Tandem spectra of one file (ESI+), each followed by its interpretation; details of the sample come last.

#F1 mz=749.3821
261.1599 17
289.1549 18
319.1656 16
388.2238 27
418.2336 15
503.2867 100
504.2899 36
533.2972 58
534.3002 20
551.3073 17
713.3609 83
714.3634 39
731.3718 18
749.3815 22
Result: Formula only (level 4): C31H53FN8O12, [M+H]+. RT 3.1 min.
Peak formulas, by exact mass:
- 713.3609 C31H50FN8O10+ (2 H2O lost)
- 731.3718 C31H52FN8O11+ (H2O lost)
- 749.3815 C31H54FN8O12+ (precursor)

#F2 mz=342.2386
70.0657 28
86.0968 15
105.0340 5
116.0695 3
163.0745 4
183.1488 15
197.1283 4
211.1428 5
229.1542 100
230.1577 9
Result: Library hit: diprotin A; C17H31N3O4; [M+H]+; CCC(C)C(N)C(=O)N1CCCC1C(=O)NC(C(=O)O)C(C)CC. No standard was run, so an isomer is possible. Class: Carboxylic acids and derivatives. RT 3.1 min.
Peak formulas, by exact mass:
- 70.0657 C4H8N+
- 86.0968 C5H12N+
- 105.0340 C7H5O+
- 116.0695 C5H10NO2+
- 163.0745 C10H11O2+
- 183.1488 C10H19N2O+
- 211.1428 C11H19N2O2+
- 229.1542 C11H21N2O3+

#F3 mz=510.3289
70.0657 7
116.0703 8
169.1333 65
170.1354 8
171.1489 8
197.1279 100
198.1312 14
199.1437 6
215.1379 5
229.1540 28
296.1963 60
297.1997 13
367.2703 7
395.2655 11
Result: C25H44N5O6+; most likely C25H43N5O6 as [M+H]+. No structure assigned. Class: Polypeptides. RT 3.1 min.
Ranked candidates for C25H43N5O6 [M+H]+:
- CC(C)C(NC(=O)C1CCCN1)C(=O)NC(C(=O)NC(C(=O)N1CCCC1C(=O)O)C(C)C)C(C)C (in silico) (16%)
- CC(C)C(N)C(=O)NC(C(=O)N1CCCC1C(=O)NC(C(=O)N1CCCC1C(=O)O)C(C)C)C(C)C (8%)
- CC(C)C(N)C(=O)NC(C(=O)NC(C(=O)N1CCCC1C(=O)N1CCCC1C(=O)O)C(C)C)C(C)C (7%)
- something else (69%)
Peak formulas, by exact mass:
- 70.0657 C4H8N+
- 116.0703 C5H10NO2+
- 169.1333 C9H17N2O+
- 171.1489 C9H19N2O+
- 197.1279 C10H17N2O2+
- 199.1437 C10H19N2O2+
- 215.1379 C10H19N2O3+
- 229.1540 C11H21N2O3+
- 296.1963 C15H26N3O3+
- 367.2703 C19H35N4O3+

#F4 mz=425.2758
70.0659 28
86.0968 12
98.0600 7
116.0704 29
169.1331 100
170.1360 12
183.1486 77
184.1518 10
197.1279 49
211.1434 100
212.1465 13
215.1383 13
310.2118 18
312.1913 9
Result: C21H37N4O5+; most likely C21H36N4O5 as [M+H]+. No structure assigned. RT 3.2 min.
Ranked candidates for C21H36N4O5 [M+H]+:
- CC(C)CC(N)C(=O)N1CCCC1C(=O)NC(C(=O)N1CCCC1C(=O)O)C(C)C (in silico) (14%)
- CCC(C)C(N)C(=O)N1CCCC1C(=O)NC(C(=O)N1CCCC1C(=O)O)C(C)C (in silico) (4%)
- something else (82%)
Peak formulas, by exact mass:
- 70.0659 C4H8N+
- 86.0968 C5H12N+
- 98.0600 C5H8NO+
- 116.0704 C5H10NO2+
- 169.1331 C9H17N2O+
- 183.1486 C10H19N2O+
- 197.1279 C10H17N2O2+
- 211.1434 C11H19N2O2+
- 215.1383 C10H19N2O3+
- 310.2118 C16H28N3O3+
- 312.1913 C15H26N3O4+

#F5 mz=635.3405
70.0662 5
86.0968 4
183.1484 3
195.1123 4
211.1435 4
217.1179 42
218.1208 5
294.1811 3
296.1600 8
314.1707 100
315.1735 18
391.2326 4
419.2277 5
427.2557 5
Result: C30H47N6O9+; most likely C30H46N6O9 as [M+H]+. No structure assigned. Class: Polypeptides. RT 3.2 min.
Ranked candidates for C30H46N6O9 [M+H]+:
- CC(C)CC(NC(=O)C1CCCN1C(=O)C1CCC(=O)N1)C(=O)N1CCCC1C(=O)N1CCCC1C(=O)NC(C(=O)O)C(C)O (in silico) (13%)
- CCC(C)C(NC(=O)C1CCCN1C(=O)C1CCC(=O)N1)C(=O)N1CCCC1C(=O)N1CCCC1C(=O)NC(C(=O)O)C(C)O (in silico) (3%)
- something else (84%)
Peak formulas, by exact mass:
- 195.1123 C10H15N2O2+
- 217.1179 C9H17N2O4+
- 296.1600 C14H22N3O4+
- 314.1707 C14H24N3O5+

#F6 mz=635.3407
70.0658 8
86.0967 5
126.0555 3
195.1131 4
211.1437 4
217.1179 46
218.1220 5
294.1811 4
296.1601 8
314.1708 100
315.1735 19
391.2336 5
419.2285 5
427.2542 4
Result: C30H47N6O9+; most likely C30H46N6O9 as [M+H]+. No structure assigned. Class: Polypeptides. RT 3.2 min.
Ranked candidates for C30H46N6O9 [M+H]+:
- CC(C)CC(NC(=O)C1CCCN1C(=O)C1CCC(=O)N1)C(=O)N1CCCC1C(=O)N1CCCC1C(=O)NC(C(=O)O)C(C)O (in silico) (13%)
- CCC(C)C(NC(=O)C1CCCN1C(=O)C1CCC(=O)N1)C(=O)N1CCCC1C(=O)N1CCCC1C(=O)NC(C(=O)O)C(C)O (in silico) (3%)
- something else (84%)
Peak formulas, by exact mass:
- 70.0658 C4H8N+
- 86.0967 C5H12N+
- 195.1131 C10H15N2O2+
- 217.1179 C9H17N2O4+
- 296.1601 C14H22N3O4+
- 314.1708 C14H24N3O5+
- 391.2336 C20H31N4O4+
- 419.2285 C21H31N4O5+

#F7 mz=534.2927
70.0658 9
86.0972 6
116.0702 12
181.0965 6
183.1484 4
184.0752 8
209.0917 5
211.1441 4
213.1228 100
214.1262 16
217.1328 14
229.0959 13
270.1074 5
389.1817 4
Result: C26H40N5O7+; most likely C26H39N5O7 as [M+H]+. No structure assigned. RT 3.2 min.
Peak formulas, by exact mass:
- 70.0658 C4H8N+
- 86.0972 C5H12N+
- 116.0702 C5H10NO2+
- 181.0965 C9H13N2O2+
- 183.1484 C10H19N2O+
- 184.0752 C12H10NO+
- 209.0917 C10H13N2O3+
- 213.1228 C10H17N2O3+
- 217.1328 C13H17N2O+
- 229.0959 C13H13N2O2+
- 270.1074 C11H16N3O5+

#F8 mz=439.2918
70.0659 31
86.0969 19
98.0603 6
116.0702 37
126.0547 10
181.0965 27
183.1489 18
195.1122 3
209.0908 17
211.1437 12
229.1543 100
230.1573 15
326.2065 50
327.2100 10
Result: C22H39N4O5+; most likely C22H38N4O5 as [M+H]+. No structure assigned. Class: Polypeptides. RT 3.2 min.
Peak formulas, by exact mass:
- 70.0659 C4H8N+
- 86.0969 C5H12N+
- 98.0603 C5H8NO+
- 116.0702 C5H10NO2+
- 126.0547 C6H8NO2+
- 181.0965 C9H13N2O2+
- 183.1489 C10H19N2O+
- 209.0908 C10H13N2O3+
- 211.1437 C11H19N2O2+
- 229.1543 C11H21N2O3+
- 326.2065 C16H28N3O4+

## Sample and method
Source: Homo sapiens
Instrument: maXis
Sample metadata: clinical group: preterm infant; material: milk feed; method: C18 RP-UHPLC, positive mode, Bruker maXis
Dataset: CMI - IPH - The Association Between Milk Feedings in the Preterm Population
